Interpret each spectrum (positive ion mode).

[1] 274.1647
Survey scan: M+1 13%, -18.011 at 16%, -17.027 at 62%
mz 66.0189 abund 27, mz 74.9486 abund 32, mz 101.0594 abund 41 C5H9O2+, mz 111.0447 abund 31 C6H7O2+, mz 111.0801 abund 49 C7H11O+, mz 113.0597 abund 79 C6H9O2+, mz 145.0060 abund 29, mz 177.9480 abund 35, mz 193.1225 abund 95 C12H17O2+ loss of CH7NO3, mz 211.1324 abund 59 C12H19O3+ loss of CH5NO2, mz 221.1164 abund 78 C13H17O3+ loss of 2 H2O + NH3, mz 239.1278 abund 100 C13H19O4+ loss of H2O + NH3, mz 257.1377 abund 35 C13H21O5+ loss of NH3
Annotation: C13H24NO5+; most likely C13H20O5 as [M+NH4]+. No structure assigned. Estimated probability 0.94. It comes off at 0.0 min. CE 30.
Structure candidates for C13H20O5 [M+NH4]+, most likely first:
CC1CC(C)(C2OC(=O)C(C)C(O)C2C)OC1=O 0.19
CC(=O)C1(C)CC2(O)CC(C)(C(C)=O)OC2(C)O1 0.08
something else 0.73

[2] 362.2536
mz 57.0334 abund 31 C3H5O+, mz 83.0495 abund 25 C5H7O+, mz 97.0647 abund 79 C6H9O+, mz 99.0439 abund 100 C5H7O2+, mz 101.0599 abund 30 C5H9O2+, mz 109.9429 abund 25, mz 113.0595 abund 47 C6H9O2+, mz 115.0761 abund 35, mz 123.0804 abund 31 C8H11O+, mz 228.8249 abund 26
Annotation: The ion is C18H36NO6+. Estimated probability 0.92. It comes off at 0.1 min. CE 30.

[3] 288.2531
mz 77.9793 abund 18, mz 88.0755 abund 46 C4H10NO+, mz 97.0643 abund 18 C6H9O+, mz 99.0439 abund 17 C5H7O2+, mz 106.0858 abund 100 C4H12NO2+, mz 111.0808 abund 20 C7H11O+, mz 138.9711 abund 19, mz 227.1988 abund 18, mz 288.2513 abund 17 precursor
Annotation: [M+H]+ of C16H33NO3: Lauryl diethanolamide, CCCCCCCCCCCC(=O)N(CCO)CCO, or an isomer much like it. Estimated probability 0.94. It comes off at 0.1 min. CE 30.
Structure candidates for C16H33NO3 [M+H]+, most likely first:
Lauryl diethanolamide, CCCCCCCCCCCC(=O)N(CCO)CCO 0.15
something else 0.85

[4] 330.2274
mz 64.0642 abund 58, mz 88.1119 abund 89 C5H14N+, mz 123.0814 abund 51, mz 169.0855 abund 100 C9H13O3+, mz 288.9105 abund 57
Annotation: The ion is C17H32NO5+. Estimated probability 0.95. It comes off at 0.1 min. CE 30.
Structure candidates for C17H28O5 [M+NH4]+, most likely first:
Arteether, CCOC1OC2OC3(C)CCC4C(C)CCC(C1C)C24OO3 0.14
something else 0.86

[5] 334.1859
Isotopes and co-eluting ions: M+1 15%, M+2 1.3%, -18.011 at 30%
mz 55.0542 abund 10 C4H7+, mz 57.0335 abund 17 C3H5O+, mz 59.0491 abund 18 C3H7O+, mz 69.0698 abund 22 C5H9+, mz 73.0647 abund 11 C4H9O+, mz 95.0854 abund 23 C7H11+, mz 97.0646 abund 100 C6H9O+, mz 99.0439 abund 33 C5H7O2+, mz 101.0595 abund 60 C5H9O2+, mz 109.0647 abund 28 C7H9O+, mz 111.0438 abund 15 C6H7O2+, mz 111.0802 abund 29 C7H11O+, mz 113.0595 abund 66 C6H9O2+, mz 115.0752 abund 40 C6H11O2+, mz 123.0803 abund 22 C8H11O+, mz 125.0594 abund 12 C7H9O2+, mz 131.0701 abund 39 C6H11O3+, mz 137.0960 abund 12 C9H13O+, mz 149.0595 abund 19 C9H9O2+, mz 169.0858 abund 26 C9H13O3+, mz 310.9191 abund 22, mz 311.9200 abund 11
Annotation: The ion is C15H28NO7+. Estimated probability 0.98. It comes off at 0.1 min. CE 30.

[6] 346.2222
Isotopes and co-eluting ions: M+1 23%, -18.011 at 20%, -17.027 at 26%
mz 74.0966 abund 79 C4H12N+, mz 88.1117 abund 100 C5H14N+, mz 91.0279 abund 77, mz 97.0649 abund 75 C6H9O+, mz 99.0442 abund 93 C5H7O2+, mz 111.0802 abund 75 C7H11O+
Annotation: Best ion formula, uncertain: C17H32NO6+. Estimated probability 0.78. It comes off at 0.1 min. CE 30.

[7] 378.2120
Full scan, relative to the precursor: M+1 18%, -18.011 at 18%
mz 55.0179 abund 14 C3H3O+, mz 55.0541 abund 30 C4H7+, mz 57.0334 abund 59 C3H5O+, mz 59.0491 abund 31 C3H7O+, mz 71.0490 abund 41 C4H7O+, mz 73.0646 abund 22 C4H9O+, mz 74.0962 abund 17, mz 85.0647 abund 26 C5H9O+, mz 87.0436 abund 15 C4H7O2+, mz 88.1119 abund 14, mz 95.0851 abund 18 C7H11+, mz 97.0646 abund 88 C6H9O+, mz 99.0439 abund 100 C5H7O2+, mz 101.0595 abund 44 C5H9O2+, mz 109.0647 abund 14 C7H9O+, mz 111.0803 abund 32 C7H11O+, mz 113.0593 abund 45 C6H9O2+, mz 115.0751 abund 40 C6H11O2+, mz 123.0803 abund 42 C8H11O+, mz 131.0700 abund 25 C6H11O3+, mz 141.0909 abund 26 C8H13O2+, mz 142.0985 abund 27
Annotation: The ion is C17H32NO8+. Estimated probability 0.91. It comes off at 0.2 min. CE 30.

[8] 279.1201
mz 53.9752 abund 23, mz 91.0120 abund 25, mz 149.0236 abund 100 C8H5O3+, mz 279.1234 abund 38
Annotation: C13H20NaO5+; most likely C13H20O5 as [M+Na]+. No structure assigned. This ion alone may not settle the call. Estimated probability 0.92. It comes off at 0.3 min. CE 30.

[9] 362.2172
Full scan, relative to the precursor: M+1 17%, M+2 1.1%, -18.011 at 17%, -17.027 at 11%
mz 55.0542 abund 11 C4H7+, mz 57.0334 abund 18 C3H5O+, mz 59.0490 abund 14 C3H7O+, mz 69.0696 abund 18 C5H9+, mz 71.0490 abund 18 C4H7O+, mz 74.0961 abund 15, mz 85.0648 abund 15 C5H9O+, mz 88.1119 abund 24, mz 95.0852 abund 15 C7H11+, mz 97.0645 abund 73 C6H9O+, mz 99.0438 abund 100 C5H7O2+, mz 101.0595 abund 42 C5H9O2+, mz 104.9920 abund 45, mz 109.1009 abund 11 C8H13+, mz 111.0803 abund 25 C7H11O+, mz 113.0595 abund 49 C6H9O2+, mz 115.0751 abund 31 C6H11O2+, mz 121.1006 abund 11 C9H13+, mz 123.0803 abund 28 C8H11O+, mz 131.0700 abund 20 C6H11O3+, mz 157.0860 abund 20 C8H13O3+, mz 169.0855 abund 14 C9H13O3+
Annotation: Best ion formula, uncertain: C17H32NO7+. Estimated probability 0.59. It comes off at 0.3 min. CE 30.

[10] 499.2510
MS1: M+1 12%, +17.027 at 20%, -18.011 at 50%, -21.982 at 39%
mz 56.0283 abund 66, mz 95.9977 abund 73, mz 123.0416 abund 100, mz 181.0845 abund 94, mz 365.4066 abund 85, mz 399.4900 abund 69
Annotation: No annotation. It comes off at 0.5 min. CE 30.

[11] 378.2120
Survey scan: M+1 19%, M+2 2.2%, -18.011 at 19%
mz 55.0541 abund 26 C4H7+, mz 57.0334 abund 62 C3H5O+, mz 59.0491 abund 31 C3H7O+, mz 69.0333 abund 16 C4H5O+, mz 71.0490 abund 29 C4H7O+, mz 85.0645 abund 34 C5H9O+, mz 87.0437 abund 17 C4H7O2+, mz 88.1118 abund 41, mz 95.0850 abund 21 C7H11+, mz 97.0646 abund 86 C6H9O+, mz 99.0438 abund 100 C5H7O2+, mz 101.0595 abund 42 C5H9O2+, mz 109.0647 abund 17 C7H9O+, mz 111.0800 abund 35 C7H11O+, mz 113.0595 abund 68 C6H9O2+, mz 115.0750 abund 42 C6H11O2+, mz 123.0802 abund 38 C8H11O+, mz 131.0701 abund 27 C6H11O3+, mz 141.0906 abund 29 C8H13O2+, mz 142.0988 abund 20, mz 244.0910 abund 22, mz 378.2091 abund 19 precursor
Annotation: The ion is C17H32NO8+. Estimated probability 0.91. It comes off at 0.6 min. CE 30.

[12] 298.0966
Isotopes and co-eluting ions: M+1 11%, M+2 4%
mz 61.0106 abund 4 C2H5S+, mz 136.0617 abund 100 C5H6N5+ protonated adenine, mz 145.0315 abund 5 C6H9O2S+, mz 163.0421 abund 4 C6H11O3S+ from *C1OC(CSC)C(O)C1O, mz 298.0968 abund 9 precursor
Annotation: 5'-methylthioadenosine, C11H15N5O3S, [M+H]+, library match (level 2). SMILES CSCC1OC(n2cnc3c(N)ncnc32)C(O)C1O. It comes off at 0.6 min. CE 30.

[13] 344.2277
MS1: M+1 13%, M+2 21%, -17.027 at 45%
mz 88.1120 abund 7, mz 89.0595 abund 100 C4H9O2+ from *CCOCCO, mz 128.0708 abund 4, mz 133.0857 abund 88 C6H13O3+ from *CCOCCOCCO, mz 177.1116 abund 22 C8H17O4+ from *CCOCCOCCOCCO, mz 198.1245 abund 3, mz 239.1503 abund 3, mz 283.1740 abund 4 C12H27O7+ from *OCCOCCOCCOCCOCCOCCO, mz 327.2009 abund 27 C14H31O8+ loss of NH3
Annotation: Best structure, with high confidence: heptaethylene glycol, OCCOCCOCCOCCOCCOCCOCCO (C14H30O8, [M+NH4]+). Estimated probability 0.96. It comes off at 0.7 min. CE 30.
Structure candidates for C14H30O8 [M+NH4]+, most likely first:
heptaethylene glycol, OCCOCCOCCOCCOCCOCCOCCO 0.96
something else 0.04

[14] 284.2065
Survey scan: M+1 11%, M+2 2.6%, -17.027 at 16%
mz 59.0491 abund 52 C3H7O+, mz 89.0593 abund 6 C4H9O2+, mz 103.0751 abund 100 C5H11O2+, mz 128.0704 abund 46, mz 133.0853 abund 5 C6H13O3+, mz 147.1014 abund 33 C7H15O3+, mz 152.0565 abund 34, mz 252.1338 abund 13, mz 267.1794 abund 8 C12H27O6+ loss of NH3
Annotation: The ion is C12H30NO6+. Class: Organooxygen compounds. Estimated probability 1.00. It comes off at 0.7 min. CE 30.

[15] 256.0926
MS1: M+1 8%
mz 89.0597 abund 23 C4H9O2+, mz 111.0440 abund 9 C6H7O2+, mz 114.0720 abund 5, mz 133.0855 abund 24, mz 153.0648 abund 5 C7H9N2O2+, mz 155.1175 abund 9, mz 168.0764 abund 100 C7H10N3O2+ loss of C3H4O3, mz 172.1448 abund 7, mz 180.1370 abund 4, mz 187.0989 abund 4, mz 193.1216 abund 5, mz 210.0871 abund 40 C9H12N3O3+ loss of CH2O2, mz 214.0820 abund 40 C8H12N3O4+ loss of C2H2O, mz 239.1489 abund 15, mz 256.0924 abund 21 precursor
Annotation: The ion is C10H14N3O5+. Estimated probability 0.99. It comes off at 0.7 min. CE 30.

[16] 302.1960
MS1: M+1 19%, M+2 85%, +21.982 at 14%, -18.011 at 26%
mz 58.0650 abund 53 C3H8N+, mz 69.9371 abund 3, mz 84.0805 abund 4 C5H10N+, mz 88.1118 abund 9 C5H14N+, mz 97.0647 abund 4 C6H9O+, mz 99.0438 abund 5 C5H7O2+, mz 113.0593 abund 4 C6H9O2+, mz 123.1164 abund 16 C9H15+, mz 128.0702 abund 3 C6H10NO2+, mz 140.1437 abund 11 C9H18N+, mz 145.0502 abund 4 C6H9O4+, mz 157.0863 abund 4 C8H13O3+, mz 302.1964 abund 100 precursor
Annotation: C15H28NO5+; most likely C15H27NO5 as [M+H]+. No structure assigned. Estimated probability 0.93. It comes off at 0.7 min. CE 30.
Structure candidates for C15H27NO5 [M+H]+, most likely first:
CC1(C)CC(OC(=O)CCC(=O)OCCO)CC(C)(C)N1 0.45
CC1(C)CC(OCCOC(=O)CCC(=O)O)CC(C)(C)N1 (in silico) 0.03
something else 0.52

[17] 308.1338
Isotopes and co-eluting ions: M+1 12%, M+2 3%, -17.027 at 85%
mz 99.0437 abund 6 C5H7O2+, mz 115.0386 abund 3, mz 159.0650 abund 100 C7H11O4+
Annotation: C12H22NO8+; most likely C12H18O8 as [M+NH4]+. No structure assigned. Estimated probability 0.99. It comes off at 0.7 min. CE 30.
Structure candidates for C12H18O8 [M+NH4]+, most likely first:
2,3-diacetyloxypropyl 2-acetyloxypropanoate, CC(=O)OCC(COC(=O)C(C)OC(C)=O)OC(C)=O 0.11
2-(3-acetyloxypropanoyloxy)ethyl 3-acetyloxypropanoate, CC(=O)OCCC(=O)OCCOC(=O)CCOC(C)=O 0.08
CC(=O)OCC(COC(C)=O)OC(=O)C(C)OC(C)=O (in silico) 0.03
5-(1,3-diacetyloxypropan-2-yloxy)-5-oxopentanoic acid, CC(=O)OCC(COC(C)=O)OC(=O)CCCC(=O)O 0.03
something else 0.75

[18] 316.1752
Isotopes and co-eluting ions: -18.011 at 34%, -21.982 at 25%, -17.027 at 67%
mz 58.0650 abund 57 C3H8N+, mz 60.0807 abund 14 C3H10N+, mz 88.1117 abund 12 C5H14N+, mz 102.0909 abund 17 C5H12NO+, mz 102.1276 abund 37 C6H16N+, mz 103.1309 abund 7, mz 111.0441 abund 11 C6H7O2+, mz 123.1166 abund 19 C9H15+, mz 128.0706 abund 10 C6H10NO2+, mz 134.8682 abund 5, mz 140.1432 abund 100 C9H18N+, mz 159.0653 abund 16 C7H11O4+, mz 176.0923 abund 5 C7H14NO4+, mz 214.1562 abund 6, mz 216.1226 abund 23 C10H18NO4+
Annotation: Best ion formula, uncertain: C15H26NO6+. Estimated probability 0.85. It comes off at 0.7 min. CE 30.

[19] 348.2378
mz 60.0808 abund 100 C3H10N+, mz 118.1230 abund 22 C6H16NO+, mz 169.0847 abund 26 C9H13O3+, mz 198.1240 abund 26, mz 201.9717 abund 18, mz 228.1053 abund 19, mz 231.7811 abund 17, mz 256.0943 abund 18
Annotation: The ion is C17H34NO6+. This ion alone may not settle the call. Estimated probability 0.94. It comes off at 0.7 min. CE 30.

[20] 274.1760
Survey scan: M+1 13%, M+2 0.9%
mz 58.0650 abund 5 C3H8N+, mz 84.0807 abund 4, mz 116.0703 abund 23 C5H10NO2+, mz 128.0704 abund 63 C6H10NO2+, mz 130.0860 abund 21 C6H12NO2+, mz 173.1282 abund 100 C8H17N2O2+, mz 185.1282 abund 9 C9H17N2O2+ loss of C3H7NO2, mz 242.1497 abund 6 C11H20N3O3+ loss of CH4O, mz 274.1749 abund 65 precursor
Annotation: Best ion formula, uncertain: C12H24N3O4+. Estimated probability 0.80. It comes off at 0.7 min. CE 30.

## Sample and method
Organism or sample type: Caenorhabditis elegans
Acquired on: Thermo Orbitrap ID-X Tribrid
Genotype: wild type
Method: positive mode lipidomics, C18
Time: day 1 adult
Material: whole worms (day 1 adults)
Medium: NGM plates with OP50, 51 mM NaCl
Sample: sample source: C.Elegans tissue
Title: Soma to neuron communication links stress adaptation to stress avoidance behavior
